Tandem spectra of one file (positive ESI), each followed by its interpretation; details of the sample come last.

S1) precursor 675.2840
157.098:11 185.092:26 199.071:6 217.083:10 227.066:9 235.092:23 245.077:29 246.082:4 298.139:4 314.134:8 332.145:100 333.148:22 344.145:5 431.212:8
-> Likely formula C27H42N6O14 ([M+H]+, ion C27H43N6O14+). Likely class: Polypeptides. (p = 0.98). RT 112 s.
Peak formulas, by exact mass: 185.092: C8H13N2O3+ | 157.098: C7H13N2O2+

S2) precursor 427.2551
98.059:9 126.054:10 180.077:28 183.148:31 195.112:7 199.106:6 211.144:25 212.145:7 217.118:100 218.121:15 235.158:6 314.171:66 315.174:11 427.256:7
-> Likely formula C20H34N4O6 ([M+H]+, ion C20H35N4O6+). Likely class: Polypeptides. (p = 0.96). RT 114 s.
Structure candidates for C20H34N4O6 [M+H]+, most likely first: CCC(C)C(N)C(=O)N1CCCC1C(=O)N1CCCC1C(=O)NC(C(=O)O)C(C)O (in silico): 8% | CC(C)CC(N)C(=O)N1CCCC1C(=O)N1CCCC1C(=O)NC(C(=O)O)C(C)O (in silico): 5% | something else: 87%
Peak formulas, by exact mass: 427.256: C20H35N4O6+ (precursor) | 314.171: C14H24N3O5+ | 217.118: C9H17N2O4+ | 211.144: C11H19N2O2+ | 199.106: C9H15N2O3+ | 195.112: C10H15N2O2+ | 183.148: C10H19N2O+ | 180.077: C8H10N3O2+ | 126.054: C6H8NO2+ | 98.059: C5H8NO+

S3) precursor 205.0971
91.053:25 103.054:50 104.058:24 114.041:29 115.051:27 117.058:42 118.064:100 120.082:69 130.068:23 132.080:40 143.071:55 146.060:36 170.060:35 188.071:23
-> Likely formula C11H12N2O2 ([M+H]+, ion C11H13N2O2+). (p = 0.92). RT 115 s.
Structure candidates for C11H12N2O2 [M+H]+, most likely first: Tryptophan, NC(Cc1c[nH]c2ccccc12)C(=O)O: 16% | O=C1CNC(=O)C(Cc2ccccc2)N1: 6% | 4-amino-4-benzyl-3-methyl-1,2-oxazol-5-one, CC1=NOC(=O)C1(N)Cc1ccccc1: 4% | 2-benzyl-1,3-diazinane-4,6-dione, O=C1CC(=O)NC(Cc2ccccc2)N1: 4% | something else: 70%
Peak formulas, by exact mass: 188.071: C11H10NO2+ | 170.060: C11H8NO+ | 146.060: C9H8NO+ | 132.080: C9H10N+ | 120.082: C8H10N+ | 118.064: C8H8N+ | 115.051: C4H7N2O2+ | 103.054: C8H7+ | 91.053: C7H7+

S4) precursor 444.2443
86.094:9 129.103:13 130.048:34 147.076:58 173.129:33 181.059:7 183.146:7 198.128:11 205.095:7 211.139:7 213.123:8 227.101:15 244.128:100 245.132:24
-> Likely formula C19H33N5O7 ([M+H]+, ion C19H34N5O7+). (p = 0.93). RT 116 s.
Structure candidates for C19H33N5O7 [M+H]+, most likely first: CCC(C)C(NC(=O)C(N)CO)C(=O)N1CCCC1C(=O)NC(CCC(N)=O)C(=O)O (in silico): 13% | CC(C)CC(NC(=O)C(N)CO)C(=O)N1CCCC1C(=O)NC(CCC(N)=O)C(=O)O (in silico): 6% | something else: 81%
Peak formulas, by exact mass: 213.123: C10H17N2O3+ | 211.139: C6H19N4O4+ | 198.128: C14H16N+ | 173.129: C8H17N2O2+ | 147.076: C5H11N2O3+ | 129.103: C6H13N2O+

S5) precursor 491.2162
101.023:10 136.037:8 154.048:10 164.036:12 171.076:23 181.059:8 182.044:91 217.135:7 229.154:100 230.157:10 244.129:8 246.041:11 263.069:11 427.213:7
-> Likely formula C20H34N4O8S ([M+H]+, ion C20H35N4O8S+). Likely class: Polypeptides. (p = 0.97). RT 116 s.
Peak formulas, by exact mass: 244.129: C10H18N3O4+ | 229.154: C11H21N2O3+ | 182.044: C8H8NO4+ | 181.059: C8H9N2O3+ | 171.076: C7H11N2O3+ | 101.023: C4H5O3+

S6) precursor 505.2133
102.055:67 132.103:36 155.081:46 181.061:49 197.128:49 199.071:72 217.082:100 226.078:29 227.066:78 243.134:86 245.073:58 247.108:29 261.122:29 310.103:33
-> Likely formula C20H32N4O11 ([M+H]+, ion C20H33N4O11+). (p = 0.94). RT 130 s.
Peak formulas, by exact mass: 310.103: C13H16N3O6+ | 247.108: C13H15N2O3+ | 243.134: C11H19N2O4+ | 227.066: C9H11N2O5+ | 217.082: C8H13N2O5+ | 199.071: C8H11N2O4+ | 197.128: C10H17N2O2+ | 181.061: C8H9N2O3+ | 155.081: C7H11N2O2+ | 132.103: C6H14NO2+ | 102.055: C4H8NO2+

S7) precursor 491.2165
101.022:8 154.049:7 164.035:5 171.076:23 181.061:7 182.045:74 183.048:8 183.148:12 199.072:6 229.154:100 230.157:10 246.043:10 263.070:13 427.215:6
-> Likely formula C20H34N4O8S ([M+H]+, ion C20H35N4O8S+). (p = 0.97). RT 132 s.
Peak formulas, by exact mass: 246.043: C9H12NO5S+ | 229.154: C11H21N2O3+ | 199.072: C8H11N2O4+ | 183.148: C10H19N2O+ | 182.045: C8H8NO4+ | 181.061: C8H9N2O3+ | 171.076: C7H11N2O3+ | 164.035: C8H6NO3+ | 154.049: C7H8NO3+

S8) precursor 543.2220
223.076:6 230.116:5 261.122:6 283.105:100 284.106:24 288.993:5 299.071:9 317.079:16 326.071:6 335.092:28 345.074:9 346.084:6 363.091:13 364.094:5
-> Composition C28H32N4NaO6+; not identified further. Likely class: Carboxylic acids and derivatives. (p = 0.98). RT 139 s.
Peak formulas, by exact mass: 363.091: C18H16N2NaO5+ | 223.076: C15H11O2+

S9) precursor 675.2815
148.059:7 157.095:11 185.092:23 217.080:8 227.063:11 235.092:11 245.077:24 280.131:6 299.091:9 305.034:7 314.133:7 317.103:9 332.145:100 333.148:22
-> Likely formula C27H42N6O14 ([M+H]+, ion C27H43N6O14+). (p = 0.94). RT 144 s.
Peak formulas, by exact mass: 227.063: C4H11N4O7+ | 185.092: C8H13N2O3+

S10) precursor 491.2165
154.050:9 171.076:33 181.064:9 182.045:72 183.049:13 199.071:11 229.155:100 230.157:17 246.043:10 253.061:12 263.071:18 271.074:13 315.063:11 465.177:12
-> Likely formula C20H34N4O8S ([M+H]+, ion C20H35N4O8S+). Likely class: Polypeptides. (p = 0.95). RT 147 s.
Peak formulas, by exact mass: 229.155: C11H21N2O3+ | 199.071: C8H11N2O4+ | 182.045: C8H8NO4+ | 171.076: C7H11N2O3+ | 154.050: C7H8NO3+

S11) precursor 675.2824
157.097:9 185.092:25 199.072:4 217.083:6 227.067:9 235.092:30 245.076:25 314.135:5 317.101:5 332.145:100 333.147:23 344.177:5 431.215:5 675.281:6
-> Likely formula C27H42N6O14 ([M+H]+, ion C27H43N6O14+). Likely class: Polypeptides. (p = 0.97). RT 149 s.
Peak formulas, by exact mass: 675.281: C27H43N6O14+ (precursor) | 314.135: C13H20N3O6+ | 185.092: C8H13N2O3+ | 157.097: C7H13N2O2+

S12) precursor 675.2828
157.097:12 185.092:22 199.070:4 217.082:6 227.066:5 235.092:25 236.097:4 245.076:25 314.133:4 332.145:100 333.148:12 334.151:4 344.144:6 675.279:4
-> Composition C27H43N6O14+; not identified further. Likely class: Polypeptides. (p = 0.99). RT 150 s.
Peak formulas, by exact mass: 675.279: C27H43N6O14+ (precursor) | 185.092: C8H13N2O3+ | 157.097: C7H13N2O2+

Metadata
Source given for the study: environmental samples
Mass spectrometer: maXis
Preparation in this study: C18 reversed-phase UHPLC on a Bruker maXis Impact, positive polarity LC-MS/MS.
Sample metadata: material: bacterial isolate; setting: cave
Data set: Cave Bacteria Metabolic Profiling
